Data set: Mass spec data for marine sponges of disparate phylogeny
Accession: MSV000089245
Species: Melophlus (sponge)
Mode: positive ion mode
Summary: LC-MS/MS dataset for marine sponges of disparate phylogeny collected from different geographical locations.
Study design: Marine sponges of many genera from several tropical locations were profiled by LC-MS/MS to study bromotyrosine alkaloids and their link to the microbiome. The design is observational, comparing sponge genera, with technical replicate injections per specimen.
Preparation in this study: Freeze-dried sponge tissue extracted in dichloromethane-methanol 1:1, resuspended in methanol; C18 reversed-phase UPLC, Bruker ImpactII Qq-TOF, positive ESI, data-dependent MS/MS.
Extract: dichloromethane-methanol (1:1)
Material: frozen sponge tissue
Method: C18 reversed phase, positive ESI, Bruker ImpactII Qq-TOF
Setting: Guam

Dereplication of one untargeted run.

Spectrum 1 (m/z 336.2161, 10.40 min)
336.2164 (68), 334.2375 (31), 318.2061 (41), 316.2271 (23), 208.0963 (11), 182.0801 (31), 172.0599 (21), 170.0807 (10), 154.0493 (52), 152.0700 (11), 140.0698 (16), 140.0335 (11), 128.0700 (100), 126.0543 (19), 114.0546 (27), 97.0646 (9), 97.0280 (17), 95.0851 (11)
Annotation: Likely formula C19H29NO4 ([M+H]+, ion C19H30NO4+). (p = 0.88).
Peaks: 95.0851 = C7H11+; 97.0280 = C5H5O2+; 97.0646 = C6H9O+; 114.0546 = C5H8NO2+; 126.0543 = C6H8NO2+; 128.0700 = C6H10NO2+; 140.0335 = C6H6NO3+; 140.0698 = C7H10NO2+; 152.0700 = C8H10NO2+; 154.0493 = C7H8NO3+; 170.0807 = C8H12NO3+; 172.0599 = C7H10NO4+; 182.0801 = C9H12NO3+; 208.0963 = C11H14NO3+; 318.2061 = C19H28NO3+; 336.2164 = C19H30NO4+ (precursor)

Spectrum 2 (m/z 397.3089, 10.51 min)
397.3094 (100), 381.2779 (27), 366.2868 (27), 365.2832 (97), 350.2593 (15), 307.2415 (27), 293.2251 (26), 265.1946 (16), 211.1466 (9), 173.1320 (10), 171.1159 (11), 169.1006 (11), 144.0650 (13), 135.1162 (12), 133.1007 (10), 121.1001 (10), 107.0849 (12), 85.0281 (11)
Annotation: Ion formula C27H41O2+; adduct and structure open. Another ion of the same compound would help confirm this. (p = 0.93).
Peaks: 85.0281 = C4H5O2+; 107.0849 = C8H11+; 133.1007 = C10H13+; 135.1162 = C10H15+; 169.1006 = C13H13+; 171.1159 = C13H15+; 173.1320 = C13H17+; 265.1946 = C20H25+; 293.2251 = C22H29+; 307.2415 = C23H31+; 350.2593 = C25H34O+•; 365.2832 = C26H37O+; 381.2779 = C26H37O2+; 397.3094 = C27H41O2+ (precursor)

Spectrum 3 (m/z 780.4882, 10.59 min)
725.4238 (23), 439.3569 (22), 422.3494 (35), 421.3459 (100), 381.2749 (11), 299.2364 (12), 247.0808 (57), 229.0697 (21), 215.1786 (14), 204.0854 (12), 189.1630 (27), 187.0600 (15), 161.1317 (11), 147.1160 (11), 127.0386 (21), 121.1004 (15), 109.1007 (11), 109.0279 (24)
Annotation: Ion formula C42H70NO12+; adduct and structure open. Likely class: Prenol lipids. (p = 0.99).
Peaks: 109.0279 = C6H5O2+; 109.1007 = C8H13+; 121.1004 = C9H13+; 127.0386 = C6H7O3+; 147.1160 = C11H15+; 161.1317 = C12H17+; 187.0600 = C8H11O5+; 189.1630 = C14H21+; 204.0854 = C8H14NO5+; 215.1786 = C16H23+; 229.0697 = C10H13O6+; 247.0808 = C10H15O7+; 299.2364 = C21H31O+; 421.3459 = C30H45O+; 439.3569 = C30H47O2+

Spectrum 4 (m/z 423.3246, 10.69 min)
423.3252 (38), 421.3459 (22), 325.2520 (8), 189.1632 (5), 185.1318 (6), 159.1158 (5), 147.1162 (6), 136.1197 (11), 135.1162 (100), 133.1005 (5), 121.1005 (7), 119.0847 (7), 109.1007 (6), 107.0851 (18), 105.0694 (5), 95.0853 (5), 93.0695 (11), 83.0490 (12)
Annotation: Ion formula C29H43O2+; adduct and structure open. (p = 0.99).
Peaks: 83.0490 = C5H7O+; 93.0695 = C7H9+; 95.0853 = C7H11+; 105.0694 = C8H9+; 107.0851 = C8H11+; 109.1007 = C8H13+; 119.0847 = C9H11+; 121.1005 = C9H13+; 133.1005 = C10H13+; 135.1162 = C10H15+; 147.1162 = C11H15+; 159.1158 = C12H15+; 185.1318 = C14H17+; 189.1632 = C14H21+; 325.2520 = C23H33O+; 423.3252 = C29H43O2+ (precursor)

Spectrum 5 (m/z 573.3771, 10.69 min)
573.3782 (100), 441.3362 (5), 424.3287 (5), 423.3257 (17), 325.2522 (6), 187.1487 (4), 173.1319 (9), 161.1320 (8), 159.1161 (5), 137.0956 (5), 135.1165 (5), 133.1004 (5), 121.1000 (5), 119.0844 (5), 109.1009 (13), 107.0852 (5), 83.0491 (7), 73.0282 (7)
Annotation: Likely formula C34H52O7 ([M+H]+, ion C34H53O7+). (p = 0.95).
Peaks: 73.0282 = C3H5O2+; 83.0491 = C5H7O+; 107.0852 = C8H11+; 109.1009 = C8H13+; 133.1004 = C10H13+; 135.1165 = C10H15+; 137.0956 = C9H13O+; 159.1161 = C12H15+; 161.1320 = C12H17+; 173.1319 = C13H17+; 187.1487 = C14H19+; 325.2522 = C23H33O+; 423.3257 = C29H43O2+; 441.3362 = C29H45O3+; 573.3782 = C34H53O7+ (precursor)

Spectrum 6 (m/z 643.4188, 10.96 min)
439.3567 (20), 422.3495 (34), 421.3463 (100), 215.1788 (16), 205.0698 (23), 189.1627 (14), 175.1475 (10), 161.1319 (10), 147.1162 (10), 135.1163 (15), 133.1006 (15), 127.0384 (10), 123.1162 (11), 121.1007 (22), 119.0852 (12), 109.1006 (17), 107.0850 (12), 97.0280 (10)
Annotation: Ion formula C38H59O8+; adduct and structure open. (p = 0.99).
Peaks: 97.0280 = C5H5O2+; 107.0850 = C8H11+; 109.1006 = C8H13+; 119.0852 = C9H11+; 121.1007 = C9H13+; 123.1162 = C9H15+; 127.0384 = C6H7O3+; 133.1006 = C10H13+; 135.1163 = C10H15+; 147.1162 = C11H15+; 161.1319 = C12H17+; 175.1475 = C13H19+; 189.1627 = C14H21+; 205.0698 = C8H13O6+; 215.1788 = C16H23+; 421.3463 = C30H45O+; 439.3567 = C30H47O2+

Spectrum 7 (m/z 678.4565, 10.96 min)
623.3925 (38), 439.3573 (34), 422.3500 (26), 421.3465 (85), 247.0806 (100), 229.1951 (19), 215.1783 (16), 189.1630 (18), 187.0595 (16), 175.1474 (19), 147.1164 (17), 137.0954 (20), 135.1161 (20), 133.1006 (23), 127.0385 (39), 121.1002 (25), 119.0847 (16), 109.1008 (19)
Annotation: Likely formula C38H60O9 ([M+NH4]+, ion C38H64NO9+). (p = 0.96).
Peaks: 109.1008 = C8H13+; 119.0847 = C9H11+; 121.1002 = C9H13+; 127.0385 = C6H7O3+; 133.1006 = C10H13+; 135.1161 = C10H15+; 137.0954 = C9H13O+; 147.1164 = C11H15+; 175.1474 = C13H19+; 187.0595 = C8H11O5+; 189.1630 = C14H21+; 215.1783 = C16H23+; 229.1951 = C17H25+; 247.0806 = C10H15O7+; 421.3465 = C30H45O+; 439.3573 = C30H47O2+

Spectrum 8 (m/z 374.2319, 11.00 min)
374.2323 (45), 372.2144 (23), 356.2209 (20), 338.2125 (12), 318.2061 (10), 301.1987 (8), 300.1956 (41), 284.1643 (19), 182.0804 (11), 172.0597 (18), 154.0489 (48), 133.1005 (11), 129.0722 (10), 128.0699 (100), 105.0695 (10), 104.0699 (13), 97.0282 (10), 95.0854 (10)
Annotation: Ion formula C22H32NO4+; adduct and structure open. (p = 0.99).
Peaks: 95.0854 = C7H11+; 97.0282 = C5H5O2+; 104.0699 = C4H10NO2+; 105.0695 = C8H9+; 128.0699 = C6H10NO2+; 133.1005 = C10H13+; 154.0489 = C7H8NO3+; 172.0597 = C7H10NO4+; 182.0804 = C9H12NO3+; 284.1643 = C18H22NO2+; 300.1956 = C19H26NO2+; 318.2061 = C19H28NO3+; 338.2125 = C22H28NO2+; 356.2209 = C22H30NO3+; 374.2323 = C22H32NO4+ (precursor)

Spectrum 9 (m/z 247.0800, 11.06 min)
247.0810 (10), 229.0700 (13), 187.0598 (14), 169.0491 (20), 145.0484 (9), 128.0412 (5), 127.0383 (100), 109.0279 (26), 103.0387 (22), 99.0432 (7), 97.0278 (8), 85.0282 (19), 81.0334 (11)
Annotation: Ion formula C10H15O7+; adduct and structure open. (p = 1.00).
Peaks: 81.0334 = C5H5O+; 85.0282 = C4H5O2+; 97.0278 = C5H5O2+; 99.0432 = C5H7O2+; 103.0387 = C4H7O3+; 109.0279 = C6H5O2+; 127.0383 = C6H7O3+; 169.0491 = C8H9O4+; 187.0598 = C8H11O5+; 229.0700 = C10H13O6+; 247.0810 = C10H15O7+ (precursor)

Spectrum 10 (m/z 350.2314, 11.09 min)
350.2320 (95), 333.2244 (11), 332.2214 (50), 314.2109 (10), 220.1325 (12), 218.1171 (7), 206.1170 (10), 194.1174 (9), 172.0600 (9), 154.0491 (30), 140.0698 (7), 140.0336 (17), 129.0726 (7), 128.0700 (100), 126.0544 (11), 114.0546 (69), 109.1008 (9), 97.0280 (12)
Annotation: Ion formula C20H32NO4+; adduct and structure open. (p = 0.99).
Peaks: 97.0280 = C5H5O2+; 109.1008 = C8H13+; 114.0546 = C5H8NO2+; 126.0544 = C6H8NO2+; 128.0700 = C6H10NO2+; 140.0336 = C6H6NO3+; 140.0698 = C7H10NO2+; 154.0491 = C7H8NO3+; 172.0600 = C7H10NO4+; 194.1174 = C11H16NO2+; 206.1170 = C12H16NO2+; 218.1171 = C13H16NO2+; 220.1325 = C13H18NO2+; 314.2109 = C20H28NO2+; 332.2214 = C20H30NO3+; 350.2320 = C20H32NO4+ (precursor)

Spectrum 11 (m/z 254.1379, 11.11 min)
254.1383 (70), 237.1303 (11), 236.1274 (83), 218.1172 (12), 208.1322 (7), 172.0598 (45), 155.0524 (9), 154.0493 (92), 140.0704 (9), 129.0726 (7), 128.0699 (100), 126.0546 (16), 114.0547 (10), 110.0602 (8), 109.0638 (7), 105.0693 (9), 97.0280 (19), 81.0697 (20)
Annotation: Likely formula C13H19NO4 ([M+H]+, ion C13H20NO4+). (p = 0.95).
Peaks: 81.0697 = C6H9+; 97.0280 = C5H5O2+; 105.0693 = C8H9+; 109.0638 = C7H9O+; 110.0602 = C6H8NO+; 114.0547 = C5H8NO2+; 126.0546 = C6H8NO2+; 128.0699 = C6H10NO2+; 140.0704 = C7H10NO2+; 154.0493 = C7H8NO3+; 172.0598 = C7H10NO4+; 208.1322 = C12H18NO2+; 218.1172 = C13H16NO2+; 236.1274 = C13H18NO3+; 254.1383 = C13H20NO4+ (precursor)

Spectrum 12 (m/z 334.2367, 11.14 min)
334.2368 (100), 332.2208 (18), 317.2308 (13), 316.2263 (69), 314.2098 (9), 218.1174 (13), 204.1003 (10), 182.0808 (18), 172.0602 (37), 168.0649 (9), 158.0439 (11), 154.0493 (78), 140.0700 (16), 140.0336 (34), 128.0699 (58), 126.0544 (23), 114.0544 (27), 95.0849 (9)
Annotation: Ion formula C20H32NO3+; adduct and structure open. (p = 1.00).
Peaks: 95.0849 = C7H11+; 114.0544 = C5H8NO2+; 126.0544 = C6H8NO2+; 128.0699 = C6H10NO2+; 140.0336 = C6H6NO3+; 140.0700 = C7H10NO2+; 154.0493 = C7H8NO3+; 168.0649 = C8H10NO3+; 182.0808 = C9H12NO3+; 218.1174 = C13H16NO2+; 316.2263 = C20H30NO2+; 334.2368 = C20H32NO3+ (precursor)

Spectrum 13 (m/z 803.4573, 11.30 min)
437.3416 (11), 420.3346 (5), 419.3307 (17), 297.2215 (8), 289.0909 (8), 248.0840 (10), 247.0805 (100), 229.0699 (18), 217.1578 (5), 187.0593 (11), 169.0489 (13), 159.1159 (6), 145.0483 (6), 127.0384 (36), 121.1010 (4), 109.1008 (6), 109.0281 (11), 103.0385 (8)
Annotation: Ion formula C44H67O13+; adduct and structure open. (p = 0.95).
Peaks: 103.0385 = C4H7O3+; 109.0281 = C6H5O2+; 109.1008 = C8H13+; 121.1010 = C9H13+; 127.0384 = C6H7O3+; 159.1159 = C12H15+; 169.0489 = C8H9O4+; 187.0593 = C8H11O5+; 217.1578 = C15H21O+; 229.0699 = C10H13O6+; 247.0805 = C10H15O7+; 289.0909 = C12H17O8+; 297.2215 = C21H29O+; 419.3307 = C30H43O+; 437.3416 = C30H45O2+

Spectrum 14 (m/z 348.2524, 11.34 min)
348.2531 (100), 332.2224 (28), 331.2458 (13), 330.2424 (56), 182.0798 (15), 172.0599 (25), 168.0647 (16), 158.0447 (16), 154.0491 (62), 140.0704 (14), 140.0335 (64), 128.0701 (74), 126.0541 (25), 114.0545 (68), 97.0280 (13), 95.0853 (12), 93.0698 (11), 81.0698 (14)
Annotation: Ion formula C21H34NO3+; adduct and structure open. (p = 1.00).
Peaks: 81.0698 = C6H9+; 93.0698 = C7H9+; 95.0853 = C7H11+; 97.0280 = C5H5O2+; 114.0545 = C5H8NO2+; 126.0541 = C6H8NO2+; 128.0701 = C6H10NO2+; 140.0335 = C6H6NO3+; 140.0704 = C7H10NO2+; 154.0491 = C7H8NO3+; 168.0647 = C8H10NO3+; 330.2424 = C21H32NO2+; 332.2224 = C20H30NO3+; 348.2531 = C21H34NO3+ (precursor)

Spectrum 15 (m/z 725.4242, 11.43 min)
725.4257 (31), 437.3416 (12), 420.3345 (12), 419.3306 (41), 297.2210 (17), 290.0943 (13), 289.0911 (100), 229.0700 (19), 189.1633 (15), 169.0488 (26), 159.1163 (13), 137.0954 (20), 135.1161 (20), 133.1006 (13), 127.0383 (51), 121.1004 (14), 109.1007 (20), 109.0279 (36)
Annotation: Ion formula C42H61O10+; adduct and structure open. (p = 0.94).
Peaks: 109.0279 = C6H5O2+; 109.1007 = C8H13+; 121.1004 = C9H13+; 127.0383 = C6H7O3+; 133.1006 = C10H13+; 135.1161 = C10H15+; 137.0954 = C9H13O+; 159.1163 = C12H15+; 169.0488 = C8H9O4+; 189.1633 = C14H21+; 229.0700 = C10H13O6+; 289.0911 = C12H17O8+; 297.2210 = C21H29O+; 419.3306 = C30H43O+; 437.3416 = C30H45O2+; 725.4257 = C42H61O10+ (precursor)

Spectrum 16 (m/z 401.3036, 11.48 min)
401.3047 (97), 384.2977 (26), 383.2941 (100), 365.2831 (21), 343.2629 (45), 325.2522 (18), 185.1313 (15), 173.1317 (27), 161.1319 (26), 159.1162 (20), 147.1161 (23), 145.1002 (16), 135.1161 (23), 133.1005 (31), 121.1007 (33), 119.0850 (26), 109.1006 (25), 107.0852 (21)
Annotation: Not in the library, but it fragments like 9-acetyl-17-hydroxy-10,14-dimethyl-20-oxahexacyclo[11.9.0.0<2,10>.0<4,9>.0<14, 19>.0<19,21>]docosane (CC(=O)C12CCCCC1CC1C3CC4OC45CC(O)CCC5(C)C3CCC12C) offset by +14.0157 = +CH2. Formula C26H40O3, [M+H]+. The formula is firmer than the structure.
Peaks: 107.0852 = C8H11+; 109.1006 = C8H13+; 119.0850 = C9H11+; 121.1007 = C9H13+; 133.1005 = C10H13+; 135.1161 = C10H15+; 145.1002 = C11H13+; 147.1161 = C11H15+; 159.1162 = C12H15+; 161.1319 = C12H17+; 173.1317 = C13H17+; 325.2522 = C23H33O+; 365.2831 = C26H37O+; 383.2941 = C26H39O2+; 401.3047 = C26H41O3+ (precursor)

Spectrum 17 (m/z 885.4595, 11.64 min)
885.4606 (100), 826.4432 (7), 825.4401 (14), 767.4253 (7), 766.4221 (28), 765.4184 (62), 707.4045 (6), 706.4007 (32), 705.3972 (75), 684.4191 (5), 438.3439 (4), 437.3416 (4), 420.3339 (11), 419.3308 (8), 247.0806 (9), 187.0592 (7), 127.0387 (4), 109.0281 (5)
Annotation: Likely formula C46H70O15 ([M+Na]+, ion C46H70NaO15+). (p = 0.97).
Peaks: 109.0281 = C6H5O2+; 127.0387 = C6H7O3+; 187.0592 = C8H11O5+; 247.0806 = C10H15O7+; 419.3308 = C30H43O+; 420.3339 = C28H45NaO+•; 437.3416 = C30H45O2+; 705.3972 = C40H58NaO9+; 825.4401 = C44H66NaO13+; 885.4606 = C46H70NaO15+ (precursor)

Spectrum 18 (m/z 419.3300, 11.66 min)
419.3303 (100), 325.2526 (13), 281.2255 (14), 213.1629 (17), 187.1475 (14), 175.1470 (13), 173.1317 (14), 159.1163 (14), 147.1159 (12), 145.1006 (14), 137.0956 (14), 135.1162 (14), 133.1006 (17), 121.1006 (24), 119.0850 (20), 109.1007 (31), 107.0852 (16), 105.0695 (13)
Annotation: Tentative composition C30H43O+. (p = 0.76).
Peaks: 105.0695 = C8H9+; 107.0852 = C8H11+; 109.1007 = C8H13+; 119.0850 = C9H11+; 121.1006 = C9H13+; 133.1006 = C10H13+; 135.1162 = C10H15+; 137.0956 = C9H13O+; 145.1006 = C11H13+; 147.1159 = C11H15+; 159.1163 = C12H15+; 173.1317 = C13H17+; 175.1470 = C13H19+; 187.1475 = C14H19+; 213.1629 = C16H21+; 281.2255 = C21H29+; 325.2526 = C23H33O+; 419.3303 = C30H43O+ (precursor)

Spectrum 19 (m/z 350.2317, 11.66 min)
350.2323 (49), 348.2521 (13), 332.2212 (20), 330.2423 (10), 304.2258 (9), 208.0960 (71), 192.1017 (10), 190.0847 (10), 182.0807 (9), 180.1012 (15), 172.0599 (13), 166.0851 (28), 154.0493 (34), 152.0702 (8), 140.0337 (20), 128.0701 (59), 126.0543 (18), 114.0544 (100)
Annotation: Ion formula C20H32NO4+; adduct and structure open. (p = 0.98).
Peaks: 114.0544 = C5H8NO2+; 126.0543 = C6H8NO2+; 128.0701 = C6H10NO2+; 140.0337 = C6H6NO3+; 152.0702 = C8H10NO2+; 154.0493 = C7H8NO3+; 172.0599 = C7H10NO4+; 180.1012 = C10H14NO2+; 182.0807 = C9H12NO3+; 192.1017 = C11H14NO2+; 208.0960 = C11H14NO3+; 304.2258 = C19H30NO2+; 332.2212 = C20H30NO3+; 350.2323 = C20H32NO4+ (precursor)

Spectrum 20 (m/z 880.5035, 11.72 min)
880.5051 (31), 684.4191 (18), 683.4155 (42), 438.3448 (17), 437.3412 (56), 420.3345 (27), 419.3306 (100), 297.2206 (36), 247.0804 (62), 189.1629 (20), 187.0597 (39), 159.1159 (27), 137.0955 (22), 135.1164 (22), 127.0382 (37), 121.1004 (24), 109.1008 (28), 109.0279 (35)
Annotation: Likely formula C46H70O15 ([M+NH4]+, ion C46H74NO15+). (p = 0.99).
Peaks: 109.0279 = C6H5O2+; 109.1008 = C8H13+; 121.1004 = C9H13+; 127.0382 = C6H7O3+; 135.1164 = C10H15+; 137.0955 = C9H13O+; 159.1159 = C12H15+; 187.0597 = C8H11O5+; 189.1629 = C14H21+; 247.0804 = C10H15O7+; 297.2206 = C21H29O+; 419.3306 = C30H43O+; 437.3412 = C30H45O2+; 683.4155 = C40H59O9+; 880.5051 = C46H74NO15+ (precursor)

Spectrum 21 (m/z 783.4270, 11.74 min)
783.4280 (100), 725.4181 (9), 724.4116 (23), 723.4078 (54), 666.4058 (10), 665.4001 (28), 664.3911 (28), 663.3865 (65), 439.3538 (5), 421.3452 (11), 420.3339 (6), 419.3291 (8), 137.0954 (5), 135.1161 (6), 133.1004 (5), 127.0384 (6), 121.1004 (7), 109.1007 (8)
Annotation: Likely formula C42H64O12 ([M+Na]+, ion C42H64NaO12+). (p = 0.95).
Peaks: 109.1007 = C8H13+; 121.1004 = C9H13+; 127.0384 = C6H7O3+; 133.1004 = C10H13+; 135.1161 = C10H15+; 137.0954 = C9H13O+; 439.3538 = C28H48NaO2+; 665.4001 = C38H58NaO8+; 723.4078 = C40H60NaO10+; 783.4280 = C42H64NaO12+ (precursor)

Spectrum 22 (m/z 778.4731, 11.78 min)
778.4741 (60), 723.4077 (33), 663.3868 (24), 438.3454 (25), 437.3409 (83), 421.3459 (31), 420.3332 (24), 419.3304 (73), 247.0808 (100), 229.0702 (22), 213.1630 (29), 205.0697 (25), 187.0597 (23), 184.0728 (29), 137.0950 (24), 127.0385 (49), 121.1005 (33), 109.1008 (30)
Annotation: Likely formula C42H64O12 ([M+NH4]+, ion C42H68NO12+). (p = 0.98).
Peaks: 109.1008 = C8H13+; 121.1005 = C9H13+; 127.0385 = C6H7O3+; 137.0950 = C9H13O+; 184.0728 = C9H12O4+•; 187.0597 = C8H11O5+; 205.0697 = C8H13O6+; 213.1630 = C16H21+; 229.0702 = C10H13O6+; 247.0808 = C10H15O7+; 419.3304 = C30H43O+; 421.3459 = C30H45O+; 437.3409 = C30H45O2+; 663.3868 = C40H55O8+; 778.4741 = C42H68NO12+ (precursor)

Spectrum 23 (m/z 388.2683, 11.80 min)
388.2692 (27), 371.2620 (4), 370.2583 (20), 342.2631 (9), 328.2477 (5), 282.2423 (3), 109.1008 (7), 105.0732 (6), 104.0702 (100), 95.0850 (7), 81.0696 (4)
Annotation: Tentative composition C20H38NO6+. (p = 0.68).
Peaks: 95.0850 = C7H11+; 104.0702 = C4H10NO2+; 109.1008 = C8H13+; 328.2477 = C18H34NO4+; 342.2631 = C19H36NO4+; 370.2583 = C20H36NO5+; 388.2692 = C20H38NO6+ (precursor)

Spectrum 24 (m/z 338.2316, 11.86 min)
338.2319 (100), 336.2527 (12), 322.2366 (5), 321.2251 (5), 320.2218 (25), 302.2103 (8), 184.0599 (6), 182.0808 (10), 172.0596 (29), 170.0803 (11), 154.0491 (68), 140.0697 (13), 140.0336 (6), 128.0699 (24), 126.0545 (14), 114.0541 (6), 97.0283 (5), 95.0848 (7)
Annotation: Likely formula C19H31NO4 ([M+H]+, ion C19H32NO4+). (p = 0.85).
Peaks: 95.0848 = C7H11+; 97.0283 = C5H5O2+; 114.0541 = C5H8NO2+; 126.0545 = C6H8NO2+; 128.0699 = C6H10NO2+; 140.0336 = C6H6NO3+; 140.0697 = C7H10NO2+; 154.0491 = C7H8NO3+; 170.0803 = C8H12NO3+; 172.0596 = C7H10NO4+; 182.0808 = C9H12NO3+; 184.0599 = C8H10NO4+; 302.2103 = C19H28NO2+; 320.2218 = C19H30NO3+; 338.2319 = C19H32NO4+ (precursor)

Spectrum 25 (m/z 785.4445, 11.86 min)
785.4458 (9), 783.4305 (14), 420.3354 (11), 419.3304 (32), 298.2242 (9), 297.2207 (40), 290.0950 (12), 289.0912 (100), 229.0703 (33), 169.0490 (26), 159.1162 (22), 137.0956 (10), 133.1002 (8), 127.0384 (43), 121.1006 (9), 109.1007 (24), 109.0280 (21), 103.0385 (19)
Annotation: Ion formula C44H65O12+; adduct and structure open. (p = 0.98).
Peaks: 103.0385 = C4H7O3+; 109.0280 = C6H5O2+; 109.1007 = C8H13+; 121.1006 = C9H13+; 127.0384 = C6H7O3+; 133.1002 = C10H13+; 137.0956 = C9H13O+; 159.1162 = C12H15+; 169.0490 = C8H9O4+; 229.0703 = C10H13O6+; 289.0912 = C12H17O8+; 297.2207 = C21H29O+; 419.3304 = C30H43O+; 785.4458 = C44H65O12+ (precursor)

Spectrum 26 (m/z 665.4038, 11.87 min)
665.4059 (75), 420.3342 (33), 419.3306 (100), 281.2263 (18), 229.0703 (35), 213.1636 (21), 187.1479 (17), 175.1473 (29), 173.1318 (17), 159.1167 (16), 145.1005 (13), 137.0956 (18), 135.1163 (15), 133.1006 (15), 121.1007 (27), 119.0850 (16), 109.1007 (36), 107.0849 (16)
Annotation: Ion formula C40H57O8+; adduct and structure open. (p = 0.95).
Peaks: 107.0849 = C8H11+; 109.1007 = C8H13+; 119.0850 = C9H11+; 121.1007 = C9H13+; 133.1006 = C10H13+; 135.1163 = C10H15+; 137.0956 = C9H13O+; 145.1005 = C11H13+; 159.1167 = C12H15+; 173.1318 = C13H17+; 175.1473 = C13H19+; 187.1479 = C14H19+; 213.1636 = C16H21+; 229.0703 = C10H13O6+; 281.2263 = C21H29+; 419.3306 = C30H43O+; 665.4059 = C40H57O8+ (precursor)

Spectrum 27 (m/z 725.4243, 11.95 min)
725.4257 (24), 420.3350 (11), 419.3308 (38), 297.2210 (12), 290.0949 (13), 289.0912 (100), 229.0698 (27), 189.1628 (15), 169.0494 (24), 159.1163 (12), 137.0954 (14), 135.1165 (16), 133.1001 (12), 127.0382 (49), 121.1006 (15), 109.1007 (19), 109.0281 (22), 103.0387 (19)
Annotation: Ion formula C42H61O10+; adduct and structure open. (p = 0.94).
Peaks: 103.0387 = C4H7O3+; 109.0281 = C6H5O2+; 109.1007 = C8H13+; 121.1006 = C9H13+; 127.0382 = C6H7O3+; 133.1001 = C10H13+; 135.1165 = C10H15+; 137.0954 = C9H13O+; 159.1163 = C12H15+; 169.0494 = C8H9O4+; 189.1628 = C14H21+; 229.0698 = C10H13O6+; 289.0912 = C12H17O8+; 297.2210 = C21H29O+; 419.3308 = C30H43O+; 725.4257 = C42H61O10+ (precursor)

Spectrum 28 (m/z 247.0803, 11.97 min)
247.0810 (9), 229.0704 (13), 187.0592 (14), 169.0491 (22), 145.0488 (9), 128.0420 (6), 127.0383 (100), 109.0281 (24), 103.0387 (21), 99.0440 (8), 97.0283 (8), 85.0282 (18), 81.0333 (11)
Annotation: Ion formula C10H15O7+; adduct and structure open. (p = 1.00).
Peaks: 81.0333 = C5H5O+; 85.0282 = C4H5O2+; 97.0283 = C5H5O2+; 99.0440 = C5H7O2+; 103.0387 = C4H7O3+; 109.0281 = C6H5O2+; 127.0383 = C6H7O3+; 145.0488 = C6H9O4+; 169.0491 = C8H9O4+; 187.0592 = C8H11O5+; 229.0704 = C10H13O6+; 247.0810 = C10H15O7+ (precursor)

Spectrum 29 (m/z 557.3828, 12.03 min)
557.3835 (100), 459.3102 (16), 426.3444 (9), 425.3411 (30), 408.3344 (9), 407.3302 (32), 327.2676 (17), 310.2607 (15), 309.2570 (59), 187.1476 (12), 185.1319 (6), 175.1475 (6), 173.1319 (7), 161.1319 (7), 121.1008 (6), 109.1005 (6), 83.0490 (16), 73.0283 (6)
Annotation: Likely formula C34H52O6 ([M+H]+, ion C34H53O6+). (p = 0.94).
Peaks: 73.0283 = C3H5O2+; 83.0490 = C5H7O+; 109.1005 = C8H13+; 121.1008 = C9H13+; 161.1319 = C12H17+; 173.1319 = C13H17+; 175.1475 = C13H19+; 185.1319 = C14H17+; 187.1476 = C14H19+; 309.2570 = C23H33+; 327.2676 = C23H35O+; 407.3302 = C29H43O+; 425.3411 = C29H45O2+; 459.3102 = C28H43O5+; 557.3835 = C34H53O6+ (precursor)
